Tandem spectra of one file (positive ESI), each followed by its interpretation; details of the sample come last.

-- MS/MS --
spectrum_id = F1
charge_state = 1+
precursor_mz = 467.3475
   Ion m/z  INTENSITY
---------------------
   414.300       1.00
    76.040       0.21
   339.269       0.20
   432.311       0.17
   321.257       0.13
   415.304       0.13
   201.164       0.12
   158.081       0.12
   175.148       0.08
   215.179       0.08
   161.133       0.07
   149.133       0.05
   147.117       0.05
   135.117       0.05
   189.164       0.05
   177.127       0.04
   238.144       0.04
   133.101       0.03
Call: Level 3: C26H43NO5 | [M+NH4]+ | Glycoursodeoxycholic acid or isomer | CC(CCC(=O)NCC(=O)O)C1CCC2C3C(O)CC4CC(O)CCC4(C)C3CCC12C. RT = 303 s.
Peak assignments: m/z 76.040 C2H6NO2+ | m/z 133.101 C10H13+ | m/z 147.117 C11H15+ | m/z 149.133 C11H17+ | m/z 158.081 C7H12NO3+ | m/z 161.133 C12H17+ | m/z 175.148 C13H19+ | m/z 177.127 C12H17O+ | m/z 189.164 C14H21+ | m/z 201.164 C15H21+ | m/z 215.179 C16H23+ | m/z 321.257 C24H33+ loss of C2H14N2O5 | m/z 339.269 C24H35O+ loss of C2H12N2O4 | m/z 414.300 C26H40NO3+ loss of 2 H2O + NH3 | m/z 432.311 C26H42NO4+ loss of H2O + NH3

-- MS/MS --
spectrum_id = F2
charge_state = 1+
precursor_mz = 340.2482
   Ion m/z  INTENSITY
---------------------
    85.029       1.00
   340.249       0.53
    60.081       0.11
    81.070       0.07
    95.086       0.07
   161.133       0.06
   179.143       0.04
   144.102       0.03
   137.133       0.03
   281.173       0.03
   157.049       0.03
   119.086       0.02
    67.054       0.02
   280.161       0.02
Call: Fragments are those of a acylcarnitine. Mass fits CAR 12:2, C19H33NO4, as [M+H]+. RT = 278 s.
Peak assignments: m/z 60.081 C3H10N+ | m/z 81.070 C6H9+ | m/z 85.029 C4H5O2+ | m/z 95.086 C7H11+ | m/z 161.133 C12H17+ loss of C7H17NO4 | m/z 340.249 precursor

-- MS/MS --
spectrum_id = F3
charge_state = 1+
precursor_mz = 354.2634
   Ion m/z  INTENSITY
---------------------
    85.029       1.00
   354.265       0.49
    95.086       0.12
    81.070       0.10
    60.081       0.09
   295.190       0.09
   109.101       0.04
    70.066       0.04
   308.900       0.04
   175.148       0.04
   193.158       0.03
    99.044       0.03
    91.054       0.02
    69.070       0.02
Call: Lipid: CAR 13:2 (C20H35NO4, [M+H]+). RT = 302 s.
Peak assignments: m/z 60.081 C3H10N+ | m/z 81.070 C6H9+ | m/z 85.029 C4H5O2+ | m/z 95.086 C7H11+ | m/z 109.101 C8H13+ | m/z 295.190 C17H27O4+ loss of C3H9N | m/z 354.265 precursor

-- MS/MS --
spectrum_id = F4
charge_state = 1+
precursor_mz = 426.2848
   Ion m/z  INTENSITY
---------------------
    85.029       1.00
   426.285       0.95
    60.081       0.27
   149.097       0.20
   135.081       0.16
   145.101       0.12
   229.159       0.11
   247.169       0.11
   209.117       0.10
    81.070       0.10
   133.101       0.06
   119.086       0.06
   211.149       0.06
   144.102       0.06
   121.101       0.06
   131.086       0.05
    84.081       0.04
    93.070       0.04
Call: Fragments are those of a acylcarnitine. Mass fits CAR 16:3;O2, C23H39NO6, as [M+H]+. Only the carbons, unsaturation and extra oxygens of the chain are known. RT = 270 s.
Peak assignments: m/z 60.081 C3H10N+ | m/z 81.070 C6H9+ | m/z 84.081 C5H10N+ | m/z 85.029 C4H5O2+ | m/z 119.086 C9H11+ | m/z 121.101 C9H13+ | m/z 131.086 C10H11+ | m/z 133.101 C10H13+ | m/z 135.081 C9H11O+ | m/z 144.102 C7H14NO2+ | m/z 145.101 C11H13+ | m/z 149.097 C10H13O+ | m/z 209.117 C12H17O3+ | m/z 211.149 C16H19+ | m/z 229.159 C16H21O+ loss of C7H19NO5 | m/z 247.169 C16H23O2+ loss of C7H17NO4 | m/z 426.285 precursor

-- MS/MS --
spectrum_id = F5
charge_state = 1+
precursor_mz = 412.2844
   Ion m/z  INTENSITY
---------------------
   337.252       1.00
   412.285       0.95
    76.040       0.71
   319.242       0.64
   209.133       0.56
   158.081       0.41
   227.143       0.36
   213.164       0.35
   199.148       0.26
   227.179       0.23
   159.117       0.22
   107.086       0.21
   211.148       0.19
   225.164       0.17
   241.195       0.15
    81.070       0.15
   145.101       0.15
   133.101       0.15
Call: Ion formula C26H38NO3+; adduct and structure open. RT = 269 s.
Peak assignments: m/z 76.040 C2H6NO2+ | m/z 81.070 C6H9+ | m/z 107.086 C8H11+ | m/z 133.101 C10H13+ | m/z 145.101 C11H13+ | m/z 158.081 C7H12NO3+ | m/z 159.117 C12H15+ | m/z 199.148 C15H19+ | m/z 209.133 C16H17+ | m/z 211.148 C16H19+ | m/z 213.164 C16H21+ loss of C10H17NO3 | m/z 225.164 C17H21+ loss of C9H17NO3 | m/z 227.143 C16H19O+ loss of C10H19NO2 | m/z 227.179 C17H23+ loss of C9H15NO3 | m/z 241.195 C18H25+ loss of C8H13NO3 | m/z 319.242 C24H31+ loss of C2H7NO3 | m/z 337.252 C24H33O+ loss of C2H5NO2 | m/z 412.285 precursor

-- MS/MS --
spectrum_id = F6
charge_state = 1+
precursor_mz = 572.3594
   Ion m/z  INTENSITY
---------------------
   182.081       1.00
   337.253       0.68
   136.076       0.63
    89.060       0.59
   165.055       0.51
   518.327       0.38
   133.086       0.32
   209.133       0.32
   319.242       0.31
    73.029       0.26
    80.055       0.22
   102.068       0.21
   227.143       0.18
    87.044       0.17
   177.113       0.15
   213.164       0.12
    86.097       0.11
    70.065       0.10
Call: Level 3: C33H49NO7 | [M+H]+ | Tyr-CA or isomer | CC(CCC(=O)NC(Cc1ccc(O)cc1)C(=O)O)C1CCC2C3C(O)CC4CC(O)CCC4(C)C3CC(O)C12C. RT = 285 s.
Peak assignments: m/z 136.076 C8H10NO+ | m/z 165.055 C9H9O3+ | m/z 182.081 C9H12NO3+ | m/z 209.133 C16H17+ | m/z 213.164 C16H21+ | m/z 227.143 C16H19O+ | m/z 319.242 C24H31+ | m/z 337.253 C24H33O+ | m/z 518.327 C33H44NO4+ loss of 3 H2O

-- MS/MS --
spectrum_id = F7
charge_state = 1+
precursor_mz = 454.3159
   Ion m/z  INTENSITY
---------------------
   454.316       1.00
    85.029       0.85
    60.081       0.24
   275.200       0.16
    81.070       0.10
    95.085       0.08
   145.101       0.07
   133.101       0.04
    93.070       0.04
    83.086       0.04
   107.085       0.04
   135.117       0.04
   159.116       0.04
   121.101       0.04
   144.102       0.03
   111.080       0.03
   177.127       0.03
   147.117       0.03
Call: CAR 18:3;O2, C25H43NO6, [M+H]+; acylcarnitine by its class-specific fragments. RT = 299 s.
Peak assignments: m/z 60.081 C3H10N+ | m/z 81.070 C6H9+ | m/z 83.086 C6H11+ | m/z 85.029 C4H5O2+ | m/z 93.070 C7H9+ | m/z 95.085 C7H11+ | m/z 107.085 C8H11+ | m/z 111.080 C7H11O+ | m/z 121.101 C9H13+ | m/z 133.101 C10H13+ | m/z 135.117 C10H15+ | m/z 144.102 C7H14NO2+ | m/z 145.101 C11H13+ | m/z 159.116 C12H15+ | m/z 275.200 C18H27O2+ loss of C7H17NO4 | m/z 454.316 precursor

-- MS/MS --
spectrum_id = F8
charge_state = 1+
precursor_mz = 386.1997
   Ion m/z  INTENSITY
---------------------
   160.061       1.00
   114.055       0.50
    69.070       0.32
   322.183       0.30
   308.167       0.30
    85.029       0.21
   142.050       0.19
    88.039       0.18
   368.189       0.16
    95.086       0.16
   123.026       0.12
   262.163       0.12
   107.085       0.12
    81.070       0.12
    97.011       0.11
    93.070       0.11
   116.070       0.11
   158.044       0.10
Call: Tentative composition C19H32NO5S+. RT = 266 s.
Peak assignments: m/z 69.070 C5H9+ | m/z 81.070 C6H9+ | m/z 85.029 C4H5O2+ | m/z 88.039 C3H6NO2+ | m/z 93.070 C7H9+ | m/z 95.086 C7H11+ | m/z 97.011 C5H5S+ | m/z 107.085 C8H11+ | m/z 114.055 C5H8NO2+ | m/z 116.070 C5H10NO2+ | m/z 123.026 C7H7S+ | m/z 142.050 C6H8NO3+ | m/z 158.044 C6H8NO4+ | m/z 160.061 C6H10NO4+ | m/z 262.163 C16H24NS+ loss of C3H8O5 | m/z 308.167 C17H26NO2S+ loss of C2H6O3 | m/z 322.183 C18H28NO2S+ loss of CH2O2 + H2O | m/z 368.189 C19H30NO4S+ loss of H2O

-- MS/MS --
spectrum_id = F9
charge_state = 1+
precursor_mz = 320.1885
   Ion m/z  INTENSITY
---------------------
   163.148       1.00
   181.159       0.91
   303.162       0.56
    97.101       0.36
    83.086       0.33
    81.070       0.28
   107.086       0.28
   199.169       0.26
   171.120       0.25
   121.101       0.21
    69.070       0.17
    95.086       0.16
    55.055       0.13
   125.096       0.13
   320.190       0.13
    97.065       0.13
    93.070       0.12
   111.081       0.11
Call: Ion formula C15H30NO4S+; adduct and structure open. RT = 275 s.
Peak assignments: m/z 55.055 C4H7+ | m/z 69.070 C5H9+ | m/z 81.070 C6H9+ | m/z 83.086 C6H11+ | m/z 93.070 C7H9+ | m/z 95.086 C7H11+ | m/z 97.065 C6H9O+ | m/z 97.101 C7H13+ | m/z 107.086 C8H11+ | m/z 111.081 C7H11O+ | m/z 121.101 C9H13+ loss of C6H17NO4S | m/z 125.096 C8H13O+ loss of C7H17NO3S | m/z 163.148 C12H19+ loss of C3H11NO4S | m/z 171.120 C10H19S+ loss of C5H11NO4 | m/z 181.159 C12H21O+ loss of C3H9NO3S | m/z 199.169 C12H23O2+ loss of C3H7NO2S | m/z 303.162 C15H27O4S+ loss of NH3 | m/z 320.190 precursor

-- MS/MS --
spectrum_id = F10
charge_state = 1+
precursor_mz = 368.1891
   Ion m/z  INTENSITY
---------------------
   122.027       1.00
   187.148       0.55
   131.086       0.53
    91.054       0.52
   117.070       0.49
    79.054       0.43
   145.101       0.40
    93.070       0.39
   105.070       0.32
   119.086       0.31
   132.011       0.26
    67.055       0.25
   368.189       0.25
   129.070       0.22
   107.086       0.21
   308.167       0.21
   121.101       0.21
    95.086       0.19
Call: Ion C19H30NO4S+, likely [M+H]+ of C19H29NO4S; structure open. RT = 276 s.
Peak assignments: m/z 67.055 C5H7+ | m/z 79.054 C6H7+ | m/z 91.054 C7H7+ | m/z 93.070 C7H9+ | m/z 95.086 C7H11+ | m/z 105.070 C8H9+ | m/z 107.086 C8H11+ | m/z 117.070 C9H9+ | m/z 119.086 C9H11+ | m/z 121.101 C9H13+ | m/z 122.027 C3H8NO2S+ | m/z 129.070 C10H9+ | m/z 131.086 C10H11+ | m/z 132.011 C4H6NO2S+ | m/z 145.101 C11H13+ | m/z 187.148 C14H19+ loss of C5H11NO4S | m/z 308.167 C17H26NO2S+ loss of C2H4O2 | m/z 368.189 precursor

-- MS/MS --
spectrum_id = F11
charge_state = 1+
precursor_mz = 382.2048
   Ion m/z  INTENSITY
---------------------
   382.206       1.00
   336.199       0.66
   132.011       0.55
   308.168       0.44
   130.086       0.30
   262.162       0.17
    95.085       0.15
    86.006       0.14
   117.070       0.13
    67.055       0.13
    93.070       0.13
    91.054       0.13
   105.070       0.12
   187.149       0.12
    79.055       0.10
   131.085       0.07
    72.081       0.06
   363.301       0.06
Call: Ion C20H32NO4S+, likely [M+H]+ of C20H31NO4S; structure open. RT = 294 s.
Peak assignments: m/z 67.055 C5H7+ | m/z 72.081 C4H10N+ | m/z 79.055 C6H7+ | m/z 86.006 C3H4NS+ | m/z 91.054 C7H7+ | m/z 93.070 C7H9+ | m/z 95.085 C7H11+ | m/z 105.070 C8H9+ | m/z 117.070 C9H9+ | m/z 130.086 C6H12NO2+ | m/z 131.085 C10H11+ | m/z 132.011 C4H6NO2S+ | m/z 187.149 C14H19+ loss of C6H13NO4S | m/z 262.162 C16H24NS+ loss of C4H8O4 | m/z 308.168 C17H26NO2S+ loss of C3H6O2 | m/z 336.199 C19H30NO2S+ loss of CH2O2 | m/z 382.206 precursor

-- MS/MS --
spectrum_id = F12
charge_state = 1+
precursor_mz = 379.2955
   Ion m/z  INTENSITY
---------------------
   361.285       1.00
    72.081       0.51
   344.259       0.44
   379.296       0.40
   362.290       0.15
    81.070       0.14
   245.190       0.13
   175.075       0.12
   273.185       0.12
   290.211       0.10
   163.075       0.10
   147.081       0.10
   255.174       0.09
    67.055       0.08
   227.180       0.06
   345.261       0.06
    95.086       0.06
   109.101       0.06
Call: Ion C22H39N2O3+, likely [M+H]+ of C22H38N2O3; structure open. RT = 275 s.
Peak assignments: m/z 67.055 C5H7+ | m/z 72.081 C4H10N+ | m/z 81.070 C6H9+ | m/z 95.086 C7H11+ | m/z 109.101 C8H13+ | m/z 147.081 C10H11O+ | m/z 163.075 C10H11O2+ | m/z 175.075 C11H11O2+ | m/z 245.190 C17H25O+ loss of C5H14N2O2 | m/z 290.211 C18H28NO2+ loss of C4H11NO | m/z 344.259 C22H34NO2+ loss of H2O + NH3 | m/z 361.285 C22H37N2O2+ loss of H2O | m/z 379.296 precursor

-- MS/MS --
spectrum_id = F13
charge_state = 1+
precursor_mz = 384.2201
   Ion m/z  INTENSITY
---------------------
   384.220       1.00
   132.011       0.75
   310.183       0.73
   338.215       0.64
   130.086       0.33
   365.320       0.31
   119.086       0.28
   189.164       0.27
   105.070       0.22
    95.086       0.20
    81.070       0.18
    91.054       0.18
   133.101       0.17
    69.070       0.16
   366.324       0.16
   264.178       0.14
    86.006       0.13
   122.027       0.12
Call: Ion C20H34NO4S+, likely [M+H]+ of C20H33NO4S; structure open. RT = 312 s.
Peak assignments: m/z 69.070 C5H9+ | m/z 81.070 C6H9+ | m/z 86.006 C3H4NS+ | m/z 91.054 C7H7+ | m/z 95.086 C7H11+ | m/z 105.070 C8H9+ | m/z 119.086 C9H11+ | m/z 122.027 C3H8NO2S+ | m/z 130.086 C6H12NO2+ | m/z 132.011 C4H6NO2S+ | m/z 133.101 C10H13+ | m/z 189.164 C14H21+ loss of C6H13NO4S | m/z 264.178 C16H26NS+ loss of C4H8O4 | m/z 310.183 C17H28NO2S+ loss of C3H6O2 | m/z 338.215 C19H32NO2S+ loss of CH2O2 | m/z 384.220 precursor

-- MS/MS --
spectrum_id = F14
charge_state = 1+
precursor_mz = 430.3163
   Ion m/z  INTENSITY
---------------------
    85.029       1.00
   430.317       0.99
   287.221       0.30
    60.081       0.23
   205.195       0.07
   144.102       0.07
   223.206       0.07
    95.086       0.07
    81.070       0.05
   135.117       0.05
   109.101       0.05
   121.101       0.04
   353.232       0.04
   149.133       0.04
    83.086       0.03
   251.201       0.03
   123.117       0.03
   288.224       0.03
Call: CAR 16:1;O2, C23H43NO6, [M+H]+; acylcarnitine by its class-specific fragments. RT = 297 s.
Peak assignments: m/z 60.081 C3H10N+ | m/z 81.070 C6H9+ | m/z 85.029 C4H5O2+ | m/z 95.086 C7H11+ | m/z 109.101 C8H13+ | m/z 135.117 C10H15+ | m/z 144.102 C7H14NO2+ | m/z 205.195 C15H25+ | m/z 223.206 C15H27O+ | m/z 287.221 C16H31O4+ loss of C7H13NO2 | m/z 430.317 precursor

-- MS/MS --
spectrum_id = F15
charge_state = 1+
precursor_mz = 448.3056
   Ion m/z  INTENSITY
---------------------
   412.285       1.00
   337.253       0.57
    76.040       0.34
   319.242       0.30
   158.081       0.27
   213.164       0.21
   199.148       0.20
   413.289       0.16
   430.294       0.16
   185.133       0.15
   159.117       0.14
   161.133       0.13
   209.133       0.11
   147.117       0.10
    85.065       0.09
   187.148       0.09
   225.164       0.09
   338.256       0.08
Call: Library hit: glycocholic acid; C26H43NO6; [M+H-H2O]+; C1(O)CC2C(C(O)CC3CC(O)CCC32C)C2CCC(C(C)CCC(=O)NCC(=O)O)C12C. RT = 279 s.
Peak assignments: m/z 76.040 C2H6NO2+ | m/z 85.065 C5H9O+ | m/z 147.117 C11H15+ | m/z 158.081 C7H12NO3+ (piece *C(C)CCC(=O)NCC(=O)O) | m/z 159.117 C12H15+ | m/z 161.133 C12H17+ | m/z 185.133 C14H17+ | m/z 187.148 C14H19+ | m/z 199.148 C15H19+ | m/z 209.133 C16H17+ | m/z 213.164 C16H21+ | m/z 225.164 C17H21+ | m/z 319.242 C24H31+ loss of C2H11NO5 | m/z 337.253 C24H33O+ loss of C2H9NO4 | m/z 412.285 C26H38NO3+ loss of 2 H2O | m/z 430.294 C26H40NO4+ loss of H2O

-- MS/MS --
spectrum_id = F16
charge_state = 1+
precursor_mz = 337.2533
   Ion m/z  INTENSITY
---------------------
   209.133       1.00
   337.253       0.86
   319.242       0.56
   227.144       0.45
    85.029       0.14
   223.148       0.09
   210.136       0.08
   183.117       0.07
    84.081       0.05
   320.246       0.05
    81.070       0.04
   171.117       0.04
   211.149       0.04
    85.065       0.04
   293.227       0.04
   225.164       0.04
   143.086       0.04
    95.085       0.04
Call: Tentative composition C24H33O+. May be an in-source fragment. RT = 271 s.
Peak assignments: m/z 81.070 C6H9+ | m/z 171.117 C13H15+ loss of C11H18O | m/z 183.117 C14H15+ loss of C10H18O | m/z 209.133 C16H17+ loss of C8H16O | m/z 211.149 C16H19+ loss of C8H14O | m/z 223.148 C17H19+ loss of C7H14O | m/z 227.144 C16H19O+ loss of C8H14 | m/z 319.242 C24H31+ loss of H2O | m/z 337.253 precursor

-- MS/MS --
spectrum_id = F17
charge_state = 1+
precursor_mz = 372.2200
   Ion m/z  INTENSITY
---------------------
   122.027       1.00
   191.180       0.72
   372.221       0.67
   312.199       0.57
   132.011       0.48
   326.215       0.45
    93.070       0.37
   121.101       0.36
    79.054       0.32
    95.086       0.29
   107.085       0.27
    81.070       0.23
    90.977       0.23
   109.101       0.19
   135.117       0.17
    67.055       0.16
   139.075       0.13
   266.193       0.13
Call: Ion C19H34NO4S+, likely [M+H]+ of C19H33NO4S; structure open. RT = 312 s.
Peak assignments: m/z 67.055 C5H7+ | m/z 79.054 C6H7+ | m/z 81.070 C6H9+ | m/z 93.070 C7H9+ | m/z 95.086 C7H11+ | m/z 107.085 C8H11+ | m/z 109.101 C8H13+ | m/z 121.101 C9H13+ | m/z 122.027 C3H8NO2S+ | m/z 132.011 C4H6NO2S+ | m/z 135.117 C10H15+ | m/z 139.075 C8H11O2+ | m/z 191.180 C14H23+ loss of C5H11NO4S | m/z 312.199 C17H30NO2S+ loss of C2H4O2 | m/z 326.215 C18H32NO2S+ loss of CH2O2 | m/z 372.221 precursor

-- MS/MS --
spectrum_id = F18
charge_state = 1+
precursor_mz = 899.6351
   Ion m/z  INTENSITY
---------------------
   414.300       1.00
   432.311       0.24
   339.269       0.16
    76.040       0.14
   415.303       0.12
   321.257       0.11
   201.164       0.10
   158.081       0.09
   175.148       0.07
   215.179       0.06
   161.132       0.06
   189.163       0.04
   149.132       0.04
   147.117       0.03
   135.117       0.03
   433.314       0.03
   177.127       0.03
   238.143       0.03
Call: Ion formula C52H87N2O10+; adduct and structure open. RT = 303 s.
Candidates for C26H43NO5 [2M+H]+, with the chance of each: glycodeoxycholic acid, CC(CCC(=O)NCC(=O)O)C1CCC2C3CCC4CC(O)CCC4(C)C3CC(O)C12C: 0.30 | Glycoursodeoxycholic acid, CC(CCC(=O)NCC(=O)O)C1CCC2C3C(O)CC4CC(O)CCC4(C)C3CCC12C: 0.29 | Glycohyodeoxycholic acid, CC(CCC(=O)NCC(=O)O)C1CCC2C3CC(O)C4CC(O)CCC4(C)C3CCC12C: 0.04 | something else: 0.37
Peak assignments: m/z 76.040 C2H6NO2+ | m/z 158.081 C7H12NO3+ | m/z 161.132 C12H17+ | m/z 175.148 C13H19+ | m/z 189.163 C14H21+ | m/z 201.164 C15H21+ | m/z 215.179 C16H23+ | m/z 321.257 C24H33+ | m/z 339.269 C24H35O+ | m/z 414.300 C26H40NO3+ | m/z 432.311 C26H42NO4+

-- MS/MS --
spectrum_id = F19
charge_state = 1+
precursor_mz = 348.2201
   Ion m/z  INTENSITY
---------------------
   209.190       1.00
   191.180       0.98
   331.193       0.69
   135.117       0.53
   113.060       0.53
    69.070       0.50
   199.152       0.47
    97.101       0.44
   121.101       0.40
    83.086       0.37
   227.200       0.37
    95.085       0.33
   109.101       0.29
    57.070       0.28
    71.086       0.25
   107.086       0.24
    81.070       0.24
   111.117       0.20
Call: Ion formula C17H34NO4S+; adduct and structure open. RT = 311 s.
Peak assignments: m/z 57.070 C4H9+ | m/z 69.070 C5H9+ | m/z 71.086 C5H11+ | m/z 81.070 C6H9+ | m/z 83.086 C6H11+ | m/z 95.085 C7H11+ | m/z 97.101 C7H13+ | m/z 107.086 C8H11+ | m/z 109.101 C8H13+ | m/z 111.117 C8H15+ | m/z 113.060 C6H9O2+ | m/z 121.101 C9H13+ | m/z 135.117 C10H15+ | m/z 191.180 C14H23+ loss of C3H11NO4S | m/z 199.152 C12H23S+ loss of C5H11NO4 | m/z 209.190 C14H25O+ loss of C3H9NO3S | m/z 227.200 C14H27O2+ loss of C3H7NO2S | m/z 331.193 C17H31O4S+ loss of NH3

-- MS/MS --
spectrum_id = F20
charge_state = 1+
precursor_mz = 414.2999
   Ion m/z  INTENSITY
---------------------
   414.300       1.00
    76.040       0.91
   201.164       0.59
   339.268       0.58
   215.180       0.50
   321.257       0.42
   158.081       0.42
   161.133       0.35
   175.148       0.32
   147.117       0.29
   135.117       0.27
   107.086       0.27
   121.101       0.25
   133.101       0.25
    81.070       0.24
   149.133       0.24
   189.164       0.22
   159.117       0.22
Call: Ion formula C26H40NO3+; adduct and structure open. May be an in-source fragment. RT = 302 s.
Peak assignments: m/z 76.040 C2H6NO2+ | m/z 81.070 C6H9+ | m/z 107.086 C8H11+ | m/z 121.101 C9H13+ | m/z 133.101 C10H13+ | m/z 135.117 C10H15+ | m/z 147.117 C11H15+ | m/z 149.133 C11H17+ | m/z 158.081 C7H12NO3+ | m/z 159.117 C12H15+ | m/z 161.133 C12H17+ | m/z 175.148 C13H19+ | m/z 189.164 C14H21+ | m/z 201.164 C15H21+ | m/z 215.180 C16H23+ loss of C10H17NO3 | m/z 321.257 C24H33+ loss of C2H7NO3 | m/z 339.268 C24H35O+ loss of C2H5NO2 | m/z 414.300 precursor

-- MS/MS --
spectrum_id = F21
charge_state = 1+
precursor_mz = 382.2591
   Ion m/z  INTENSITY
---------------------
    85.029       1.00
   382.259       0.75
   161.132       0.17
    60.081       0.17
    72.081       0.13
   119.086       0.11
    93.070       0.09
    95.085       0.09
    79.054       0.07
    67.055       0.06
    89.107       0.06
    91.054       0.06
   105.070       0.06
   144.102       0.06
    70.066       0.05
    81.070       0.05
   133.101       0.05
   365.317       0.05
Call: acylcarnitine; CAR 14:3;O; C21H35NO5; [M+H]+. RT = 265 s.
Peak assignments: m/z 60.081 C3H10N+ | m/z 67.055 C5H7+ | m/z 70.066 C4H8N+ | m/z 72.081 C4H10N+ | m/z 79.054 C6H7+ | m/z 81.070 C6H9+ | m/z 85.029 C4H5O2+ | m/z 91.054 C7H7+ | m/z 93.070 C7H9+ | m/z 95.085 C7H11+ | m/z 105.070 C8H9+ | m/z 119.086 C9H11+ | m/z 133.101 C10H13+ | m/z 144.102 C7H14NO2+ | m/z 161.132 C12H17+ | m/z 382.259 precursor

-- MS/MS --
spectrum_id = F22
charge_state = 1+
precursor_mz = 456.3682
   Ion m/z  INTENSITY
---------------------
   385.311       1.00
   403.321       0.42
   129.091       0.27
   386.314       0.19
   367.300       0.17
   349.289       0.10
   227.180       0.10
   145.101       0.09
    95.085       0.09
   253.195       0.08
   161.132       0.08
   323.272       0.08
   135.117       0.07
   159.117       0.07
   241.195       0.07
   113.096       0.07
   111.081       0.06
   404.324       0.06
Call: Ion formula C26H50NO5+; adduct and structure open. Likely class: Steroids and steroid derivatives. RT = 290 s.
Peak assignments: m/z 95.085 C7H11+ | m/z 111.081 C7H11O+ | m/z 113.096 C7H13O+ | m/z 129.091 C7H13O2+ | m/z 135.117 C10H15+ | m/z 145.101 C11H13+ | m/z 159.117 C12H15+ | m/z 161.132 C12H17+ | m/z 227.180 C17H23+ | m/z 241.195 C18H25+ | m/z 323.272 C24H35+ loss of C2H15NO5 | m/z 367.300 C26H39O+ loss of H11NO4 | m/z 385.311 C26H41O2+ loss of H9NO3 | m/z 403.321 C26H43O3+ loss of 2 H2O + NH3

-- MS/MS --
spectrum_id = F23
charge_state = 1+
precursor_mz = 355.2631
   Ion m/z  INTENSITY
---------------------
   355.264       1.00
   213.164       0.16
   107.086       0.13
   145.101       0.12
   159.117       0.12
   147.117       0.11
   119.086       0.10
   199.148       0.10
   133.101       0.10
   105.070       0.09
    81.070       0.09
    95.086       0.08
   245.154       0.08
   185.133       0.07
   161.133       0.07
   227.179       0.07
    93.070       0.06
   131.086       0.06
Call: Ion formula C24H35O2+; adduct and structure open. Likely class: Steroids and steroid derivatives. RT = 296 s.
Peak assignments: m/z 81.070 C6H9+ | m/z 93.070 C7H9+ | m/z 95.086 C7H11+ | m/z 105.070 C8H9+ | m/z 107.086 C8H11+ | m/z 119.086 C9H11+ | m/z 131.086 C10H11+ | m/z 133.101 C10H13+ | m/z 145.101 C11H13+ | m/z 147.117 C11H15+ | m/z 159.117 C12H15+ loss of C12H20O2 | m/z 161.133 C12H17+ loss of C12H18O2 | m/z 185.133 C14H17+ loss of C10H18O2 | m/z 199.148 C15H19+ loss of C9H16O2 | m/z 213.164 C16H21+ loss of C8H14O2 | m/z 227.179 C17H23+ loss of C7H12O2 | m/z 245.154 C16H21O2+ loss of C8H14 | m/z 355.264 precursor

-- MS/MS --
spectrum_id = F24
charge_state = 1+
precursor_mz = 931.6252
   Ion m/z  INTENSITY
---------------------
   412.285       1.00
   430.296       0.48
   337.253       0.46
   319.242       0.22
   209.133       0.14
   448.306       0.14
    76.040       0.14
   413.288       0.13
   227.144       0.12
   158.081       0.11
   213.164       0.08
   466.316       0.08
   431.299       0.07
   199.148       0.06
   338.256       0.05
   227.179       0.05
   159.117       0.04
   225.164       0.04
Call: Ion formula C52H87N2O12+; adduct and structure open. RT = 270 s.
Candidates for C26H43NO6 [2M+H]+, with the chance of each: glycocholic acid, CC(CCC(=O)NCC(=O)O)C1CCC2C3C(O)CC4CC(O)CCC4(C)C3CC(O)C12C: 0.30 | CC(CCC(=O)NCC(=O)O)C1CCC2C3(O)CCC4CC(O)CCC4(C)C3CC(O)C12C: 0.08 | glycohyocholic acid, CC(CCC(=O)NCC(=O)O)C1CCC2C3C(O)C(O)C4CC(O)CCC4(C)C3CCC12C: 0.05 | something else: 0.57
Peak assignments: m/z 76.040 C2H6NO2+ | m/z 158.081 C7H12NO3+ | m/z 159.117 C12H15+ | m/z 199.148 C15H19+ | m/z 209.133 C16H17+ | m/z 213.164 C16H21+ | m/z 227.144 C16H19O+ | m/z 227.179 C17H23+ | m/z 319.242 C24H31+ | m/z 337.253 C24H33O+ | m/z 412.285 C26H38NO3+ | m/z 430.296 C26H40NO4+ | m/z 448.306 C26H42NO5+ | m/z 466.316 C26H44NO6+

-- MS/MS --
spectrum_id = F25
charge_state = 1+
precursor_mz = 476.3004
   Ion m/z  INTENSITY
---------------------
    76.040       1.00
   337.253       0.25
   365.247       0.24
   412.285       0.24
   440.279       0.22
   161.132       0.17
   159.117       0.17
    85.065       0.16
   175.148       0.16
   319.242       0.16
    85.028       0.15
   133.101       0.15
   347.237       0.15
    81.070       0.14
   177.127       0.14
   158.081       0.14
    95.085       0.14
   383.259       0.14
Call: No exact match. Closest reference: glycohyocholic acid, CC(CCC(=O)NCC(=O)O)C1CCC2C3C(O)C(O)C4CC(O)CCC4(C)C3CCC12C ([M+H-H2O]+ 448.3057), shifted by +27.9949 (+CO). Ion formula C27H42NO6+. The link is tentative. RT = 299 s.
Peak assignments: m/z 76.040 C2H6NO2+ | m/z 81.070 C6H9+ | m/z 85.065 C5H9O+ | m/z 95.085 C7H11+ | m/z 133.101 C10H13+ | m/z 158.081 C7H12NO3+ | m/z 159.117 C12H15+ | m/z 161.132 C12H17+ | m/z 175.148 C13H19+ | m/z 177.127 C12H17O+ | m/z 319.242 C24H31+ loss of C3H11NO6 | m/z 337.253 C24H33O+ loss of C3H9NO5 | m/z 347.237 C25H31O+ loss of C2H11NO5 | m/z 365.247 C25H33O2+ loss of C2H9NO4 | m/z 383.259 C25H35O3+ loss of C2H7NO3 | m/z 412.285 C26H38NO3+ loss of CH2O2 + H2O | m/z 440.279 C27H38NO4+ loss of 2 H2O

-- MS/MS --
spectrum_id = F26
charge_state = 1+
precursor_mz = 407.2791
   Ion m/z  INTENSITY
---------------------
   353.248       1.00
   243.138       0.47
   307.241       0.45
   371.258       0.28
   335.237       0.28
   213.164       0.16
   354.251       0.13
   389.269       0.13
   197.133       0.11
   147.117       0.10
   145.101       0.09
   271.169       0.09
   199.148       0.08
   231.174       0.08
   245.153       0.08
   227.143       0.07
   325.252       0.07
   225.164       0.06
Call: 3-alpha-7-beta-12-keto, C24H38O5, [M+H]+, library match (level 2). SMILES CC(CCC(=O)O)C1CCC2C3C(O)CC4CC(O)CCC4(C)C3CC(=O)C12C. RT = 278 s.
Peak assignments: m/z 145.101 C11H13+ | m/z 147.117 C11H15+ | m/z 197.133 C15H17+ | m/z 199.148 C15H19+ | m/z 213.164 C16H21+ loss of C8H18O5 | m/z 231.174 C16H23O+ loss of C8H16O4 | m/z 245.153 C16H21O2+ loss of C8H18O3 | m/z 307.241 C23H31+ loss of CH8O5 | m/z 325.252 C23H33O+ loss of CH6O4 | m/z 335.237 C24H31O+ loss of H8O4 | m/z 353.248 C24H33O2+ loss of 3 H2O | m/z 371.258 C24H35O3+ loss of 2 H2O | m/z 389.269 C24H37O4+ loss of H2O

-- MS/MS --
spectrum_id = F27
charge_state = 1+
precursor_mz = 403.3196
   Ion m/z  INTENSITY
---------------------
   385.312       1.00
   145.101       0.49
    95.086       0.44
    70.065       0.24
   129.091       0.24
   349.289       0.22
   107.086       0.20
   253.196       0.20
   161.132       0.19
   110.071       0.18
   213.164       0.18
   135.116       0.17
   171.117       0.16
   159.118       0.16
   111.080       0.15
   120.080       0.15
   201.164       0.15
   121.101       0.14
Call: Formula only (level 4): ion C26H43O3+; adduct uncertain. May be an in-source fragment of F22. RT = 291 s.
Peak assignments: m/z 95.086 C7H11+ | m/z 107.086 C8H11+ | m/z 111.080 C7H11O+ | m/z 121.101 C9H13+ | m/z 129.091 C7H13O2+ | m/z 135.116 C10H15+ | m/z 145.101 C11H13+ | m/z 159.118 C12H15+ | m/z 161.132 C12H17+ | m/z 171.117 C13H15+ | m/z 201.164 C15H21+ | m/z 213.164 C16H21+ loss of C10H22O3 | m/z 349.289 C26H37+ loss of 3 H2O | m/z 385.312 C26H41O2+ loss of H2O

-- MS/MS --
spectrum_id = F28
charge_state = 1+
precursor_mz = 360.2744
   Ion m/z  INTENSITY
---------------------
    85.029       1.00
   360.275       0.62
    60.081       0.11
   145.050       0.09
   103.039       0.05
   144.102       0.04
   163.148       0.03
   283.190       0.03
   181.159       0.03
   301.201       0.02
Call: acylcarnitine; CAR 12:0;O; C19H37NO5; [M+H]+. The places of the oxygens and of any double bond are not determined. RT = 278 s.
Peak assignments: m/z 60.081 C3H10N+ | m/z 85.029 C4H5O2+ | m/z 103.039 C4H7O3+ | m/z 145.050 C6H9O4+ | m/z 360.275 precursor

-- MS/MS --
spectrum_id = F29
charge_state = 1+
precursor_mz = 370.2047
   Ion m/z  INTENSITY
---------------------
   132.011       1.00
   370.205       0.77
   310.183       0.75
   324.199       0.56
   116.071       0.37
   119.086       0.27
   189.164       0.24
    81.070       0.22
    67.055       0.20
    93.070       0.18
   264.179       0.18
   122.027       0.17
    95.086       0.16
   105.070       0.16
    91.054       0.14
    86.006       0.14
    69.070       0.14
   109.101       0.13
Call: Ion C19H32NO4S+, likely [M+H]+ of C19H31NO4S; structure open. RT = 292 s.
Peak assignments: m/z 67.055 C5H7+ | m/z 69.070 C5H9+ | m/z 81.070 C6H9+ | m/z 86.006 C3H4NS+ | m/z 91.054 C7H7+ | m/z 93.070 C7H9+ | m/z 95.086 C7H11+ | m/z 105.070 C8H9+ | m/z 109.101 C8H13+ | m/z 116.071 C5H10NO2+ | m/z 119.086 C9H11+ | m/z 122.027 C3H8NO2S+ | m/z 132.011 C4H6NO2S+ | m/z 189.164 C14H21+ loss of C5H11NO4S | m/z 310.183 C17H28NO2S+ loss of C2H4O2 | m/z 324.199 C18H30NO2S+ loss of CH2O2 | m/z 370.205 precursor

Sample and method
Sample origin: Homo sapiens
Acquired on: Q Exactive
Preparation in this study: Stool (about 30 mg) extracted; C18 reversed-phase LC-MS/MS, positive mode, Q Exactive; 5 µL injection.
Sample metadata: material: feces; clinical group: inflammatory bowel disease; method: C18 reversed-phase, positive mode, Q Exactive
Project: SEED - Hyperbaric
